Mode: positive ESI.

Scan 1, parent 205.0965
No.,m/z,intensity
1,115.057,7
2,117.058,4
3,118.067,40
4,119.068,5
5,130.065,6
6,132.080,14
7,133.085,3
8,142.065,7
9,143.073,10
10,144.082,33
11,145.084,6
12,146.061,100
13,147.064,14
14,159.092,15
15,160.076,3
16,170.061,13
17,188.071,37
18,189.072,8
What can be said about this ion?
C11H12N2O2, seen as [M+H]+. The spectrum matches Tryptophan, NC(Cc1c[nH]c2ccccc12)C(=O)O (MSI level 2). RT 0.9 min.
Peak assignments: 118.067 = C8H8N+ (*c1c[nH]c2ccccc12); 130.065 = C9H8N+ indolylmethyl (quinolinium); 142.065 = C10H8N+; 143.073 = C10H9N+•; 144.082 = C10H10N+; 146.061 = C9H8NO+; 159.092 = C10H11N2+ tryptophan immonium; 160.076 = C10H10NO+; 170.061 = C11H8NO+; 188.071 = C11H10NO2+

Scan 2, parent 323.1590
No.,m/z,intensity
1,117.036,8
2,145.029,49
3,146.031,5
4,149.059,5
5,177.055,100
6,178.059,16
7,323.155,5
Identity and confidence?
C16H23N2O5+; most likely C16H22N2O5 as [M+H]+. No structure assigned. Confidence 1.00. RT 1.7 min.
Possible structures for C16H22N2O5 [M+H]+ (probability): 0.12 Feruloyl lysine, COc1cc(C=CC(=O)NCCCCC(N)C(=O)O)ccc1O (in silico); 0.03 COc1cc(C=CC(=O)NC(CCCCN)C(=O)O)ccc1O (in silico); 0.85 something else
Peak assignments: 145.029 = C9H5O2+; 149.059 = C9H9O2+; 177.055 = C10H9O3+

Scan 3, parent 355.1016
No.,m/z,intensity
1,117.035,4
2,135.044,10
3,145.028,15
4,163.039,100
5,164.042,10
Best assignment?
Neutral formula C16H18O9 ([M+H]+); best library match Chlorogenic Acid, SMILES O=C(C=Cc1ccc(O)c(O)c1)OC1CC(O)(C(=O)O)CC(O)C1O. Ambiguous: Cryptochlorogenic acid (O=C(C=Cc1ccc(O)c(O)c1)OC1C(O)CC(O)(C(=O)O)CC1O) fits too. RT 2.0 min.
Peak assignments: 135.044 = C8H7O2+; 145.028 = C9H5O2+; 163.039 = C9H7O3+

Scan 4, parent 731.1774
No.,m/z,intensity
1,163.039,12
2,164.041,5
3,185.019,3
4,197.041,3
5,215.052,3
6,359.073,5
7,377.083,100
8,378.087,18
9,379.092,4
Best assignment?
Composition C32H36NaO18+; not identified further. Likely class: Organooxygen compounds. Confidence 1.00. RT 2.1 min.
Peak assignments: 163.039 = C9H7O3+; 377.083 = C25H13O4+

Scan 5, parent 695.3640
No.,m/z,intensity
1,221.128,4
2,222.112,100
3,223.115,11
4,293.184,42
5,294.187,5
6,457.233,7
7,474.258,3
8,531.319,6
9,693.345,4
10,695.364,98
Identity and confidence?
C37H51N4O9+; most likely C37H50N4O9 as [M+H]+. No structure assigned. Likely class: Phenols. Confidence 0.99. RT 2.7 min.
Possible structures for C37H50N4O9 [M+H]+ (probability): 0.19 NCCCN(CCCCN(CCCNC(=O)CCc1ccc(O)c(O)c1)C(=O)CCc1ccc(O)c(O)c1)C(=O)CCc1ccc(O)c(O)c1; 0.19 O=C(CCc1ccc(O)c(O)c1)NCCCNCCCCN(CCCNC(=O)CCc1ccc(O)c(O)c1)C(=O)CCc1ccc(O)c(O)c1 (in silico); 0.62 something else
Peak assignments: 293.184 = C11H25N4O5+; 531.319 = C28H43N4O6+; 695.364 = C37H51N4O9+ (precursor)

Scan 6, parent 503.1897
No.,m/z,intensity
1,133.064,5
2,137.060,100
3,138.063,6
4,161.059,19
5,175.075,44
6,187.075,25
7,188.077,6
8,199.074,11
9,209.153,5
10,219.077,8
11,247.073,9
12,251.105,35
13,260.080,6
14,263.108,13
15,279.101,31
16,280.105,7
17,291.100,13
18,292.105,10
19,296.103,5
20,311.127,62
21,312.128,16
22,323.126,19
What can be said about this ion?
[M+H-H2O]+ of Dehydrodiconiferyl alcohol 4-O-beta-D-glucopyranoside (C26H32O11); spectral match. C1(O)C(CO)OC(Oc2ccc(C3Oc4c(OC)cc(C=CCO)cc4C3CO)cc2OC)C(O)C1O Isomers are not excluded. RT 2.8 min.
Peak assignments: 133.064 = C9H9O+; 137.060 = C8H9O2+; 175.075 = C11H11O2+; 263.108 = C18H15O2+; 279.101 = C18H15O3+

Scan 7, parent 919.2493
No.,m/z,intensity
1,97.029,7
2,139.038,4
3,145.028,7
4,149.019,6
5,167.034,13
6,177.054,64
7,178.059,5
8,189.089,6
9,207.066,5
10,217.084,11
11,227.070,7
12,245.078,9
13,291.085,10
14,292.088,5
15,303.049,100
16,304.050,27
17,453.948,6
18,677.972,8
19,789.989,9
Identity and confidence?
Composition C42H47O23+; not identified further. Likely class: Flavonoids. Confidence 1.00. RT 3.1 min.
Peak assignments: 97.029 = C5H5O2+; 145.028 = C9H5O2+; 167.034 = C8H7O4+; 177.054 = C10H9O3+; 207.066 = C11H11O4+; 227.070 = C14H11O3+; 303.049 = C15H11O7+

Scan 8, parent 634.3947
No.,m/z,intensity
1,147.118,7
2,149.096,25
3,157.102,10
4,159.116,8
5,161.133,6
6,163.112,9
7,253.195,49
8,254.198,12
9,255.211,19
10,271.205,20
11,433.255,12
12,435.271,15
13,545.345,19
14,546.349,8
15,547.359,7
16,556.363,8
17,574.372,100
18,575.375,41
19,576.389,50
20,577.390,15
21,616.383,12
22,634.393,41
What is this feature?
C35H56NO9+; most likely C35H55NO9 as [M+H]+. No structure assigned. Likely class: Steroids and steroid derivatives. Confidence 0.95. RT 3.4 min.
Possible structures for C35H55NO9 [M+H]+ (probability): 0.19 CC(=O)OC1CC(C)CNC12OC1CC3C4CC=C5CC(OC6OC(CO)C(O)C(O)C6O)CCC5(C)C4CCC3(C)C1C2C (in silico); 0.81 something else
Peak assignments: 147.118 = C11H15+; 149.096 = C10H13O+; 157.102 = C12H13+; 161.133 = C12H17+; 163.112 = C11H15O+; 253.195 = C19H25+; 255.211 = C19H27+; 271.205 = C19H27O+; 574.372 = C33H52NO7+; 576.389 = C33H54NO7+; 634.393 = C35H56NO9+ (precursor)

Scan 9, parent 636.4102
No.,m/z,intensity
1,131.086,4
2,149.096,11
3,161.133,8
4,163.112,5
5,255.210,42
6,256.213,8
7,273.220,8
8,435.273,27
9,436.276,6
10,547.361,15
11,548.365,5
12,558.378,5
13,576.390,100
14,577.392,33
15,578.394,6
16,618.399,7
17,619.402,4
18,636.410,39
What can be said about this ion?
C35H58NO9+; most likely C35H57NO9 as [M+H]+. No structure assigned. Likely class: Steroids and steroid derivatives. Confidence 0.95. RT 3.4 min.
Possible structures for C35H57NO9 [M+H]+ (probability): 0.19 CC(=O)OC1CC(C)CNC12OC1CC3C4CCC5CC(OC6OC(CO)C(O)C(O)C6O)CCC5(C)C4CCC3(C)C1C2C (in silico); 0.81 something else
Peak assignments: 149.096 = C10H13O+; 161.133 = C12H17+; 163.112 = C11H15O+; 255.210 = C19H27+; 435.273 = C25H39O6+; 547.361 = C32H51O7+; 576.390 = C33H54NO7+; 618.399 = C35H56NO8+; 636.410 = C35H58NO9+ (precursor)

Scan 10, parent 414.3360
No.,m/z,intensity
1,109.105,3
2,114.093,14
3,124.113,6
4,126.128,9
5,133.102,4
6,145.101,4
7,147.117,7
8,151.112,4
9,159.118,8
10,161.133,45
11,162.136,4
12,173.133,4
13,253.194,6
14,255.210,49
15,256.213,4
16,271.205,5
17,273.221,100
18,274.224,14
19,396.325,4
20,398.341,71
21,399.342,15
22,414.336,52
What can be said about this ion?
Composition C27H44NO2+; not identified further. Likely class: Steroids and steroid derivatives. Possibly formed in the source. Confidence 1.00. RT 3.5 min.
Peak assignments: 114.093 = C6H12NO+; 124.113 = C8H14N+; 126.128 = C8H16N+; 133.102 = C10H13+; 145.101 = C11H13+; 147.117 = C11H15+; 151.112 = C10H15O+; 159.118 = C12H15+; 161.133 = C12H17+; 255.210 = C19H27+; 271.205 = C19H27O+; 273.221 = C19H29O+; 396.325 = C27H42NO+; 414.336 = C27H44NO2+ (precursor)

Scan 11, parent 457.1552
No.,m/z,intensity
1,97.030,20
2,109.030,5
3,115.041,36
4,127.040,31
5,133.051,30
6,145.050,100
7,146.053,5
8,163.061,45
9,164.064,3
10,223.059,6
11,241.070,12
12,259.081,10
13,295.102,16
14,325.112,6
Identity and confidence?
Composition C17H29O14+; not identified further. Likely class: Organooxygen compounds. Confidence 0.97. RT 3.5 min.
Peak assignments: 127.040 = C6H7O3+; 133.051 = C5H9O4+; 145.050 = C6H9O4+; 163.061 = C6H11O5+; 223.059 = C11H11O5+; 241.070 = C11H13O6+; 259.081 = C11H15O7+; 295.102 = C11H19O9+; 325.112 = C12H21O10+

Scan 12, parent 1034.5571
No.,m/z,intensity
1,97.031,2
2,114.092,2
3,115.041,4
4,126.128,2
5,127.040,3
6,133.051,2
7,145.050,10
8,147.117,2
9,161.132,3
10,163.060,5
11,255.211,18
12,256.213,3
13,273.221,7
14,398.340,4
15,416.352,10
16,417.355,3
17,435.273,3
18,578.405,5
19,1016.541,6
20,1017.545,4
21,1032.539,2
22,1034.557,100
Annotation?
Tentative: Tomatine (C50H83NO21, [M+H]+), C1(O)C(OC2C(OC3C(CO)OC(OC4CCC5(C)C(CCC6C5CCC5(C)C6CC6OC7(CCC(C)CN7)C(C)C65)C4)C(O)C3O)OC(CO)C(O)C2OC2OCC(O)C(O)C2O)OC(CO)C(O)C1O, or a close isomer. RT 3.5 min.
Peak assignments: 114.092 = C6H12NO+; 126.128 = C8H16N+; 127.040 = C6H7O3+; 133.051 = C5H9O4+; 145.050 = C6H9O4+; 147.117 = C11H15+; 161.132 = C12H17+; 163.060 = C6H11O5+; 255.211 = C19H27+; 273.221 = C19H29O+; 1016.541 = C50H82NO20+; 1034.557 = C50H84NO21+ (precursor)

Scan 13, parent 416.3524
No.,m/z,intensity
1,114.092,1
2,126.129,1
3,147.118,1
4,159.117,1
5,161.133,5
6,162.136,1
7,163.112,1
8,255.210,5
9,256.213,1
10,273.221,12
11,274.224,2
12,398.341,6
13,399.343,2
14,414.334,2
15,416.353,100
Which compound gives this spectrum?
C27H45NO2, [M+H]+: Tomatidine or an isomer (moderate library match). CC1CCC2(NC1)OC1CC3C4CCC5CC(O)CCC5(C)C4CCC3(C)C1C2C. Compound class: Lipids and lipid-like molecules > Steroids and steroid derivatives. RT 3.5 min.
Peak assignments: 114.092 = C6H12NO+; 126.129 = C8H16N+; 147.118 = C11H15+; 159.117 = C12H15+; 161.133 = C12H17+; 255.210 = C19H27+; 273.221 = C19H29O+; 398.341 = C27H44NO+; 416.353 = C27H46NO2+ (precursor)

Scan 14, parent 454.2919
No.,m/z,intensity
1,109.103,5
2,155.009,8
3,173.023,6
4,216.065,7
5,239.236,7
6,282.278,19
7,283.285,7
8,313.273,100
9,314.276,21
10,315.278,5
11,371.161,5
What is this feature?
Fragments are those of a lysophosphatidylethanolamine. Mass fits LPE 16:0, C21H44NO7P, as [M+H]+. The spectrum gives chain length, not branching or attachment site. RT 5.7 min.
Peak assignments: 216.065 = C5H15NO6P+

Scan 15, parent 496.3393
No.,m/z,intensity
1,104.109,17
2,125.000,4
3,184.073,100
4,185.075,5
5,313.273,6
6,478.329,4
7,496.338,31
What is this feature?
Composition C24H51NO7P+; not identified further. Likely class: Glycerophospholipids. Confidence 0.99. RT 5.8 min.
Peak assignments: 125.000 = C2H6O4P+; 184.073 = C5H15NO4P+; 313.273 = C19H37O3+; 478.329 = C24H49NO6P+; 496.338 = C24H51NO7P+ (precursor)

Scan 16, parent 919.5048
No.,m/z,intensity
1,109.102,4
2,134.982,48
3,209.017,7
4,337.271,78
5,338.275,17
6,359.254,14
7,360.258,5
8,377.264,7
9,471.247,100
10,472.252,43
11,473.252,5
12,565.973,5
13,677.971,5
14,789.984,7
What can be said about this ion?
Composition C44H82NaO14P2+; not identified further. Confidence 0.91. RT 6.1 min.
Peak assignments: 109.102 = C8H13+; 134.982 = CH5NaO4P+; 337.271 = C19H38NaO3+

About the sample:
Organism or sample type: Solanum lycopersicum
Mass spectrometer: maXis
Method: maXis QTOF, C18, positive mode
Material: stem
Study: 3D Nightshade MaXis
MassIVE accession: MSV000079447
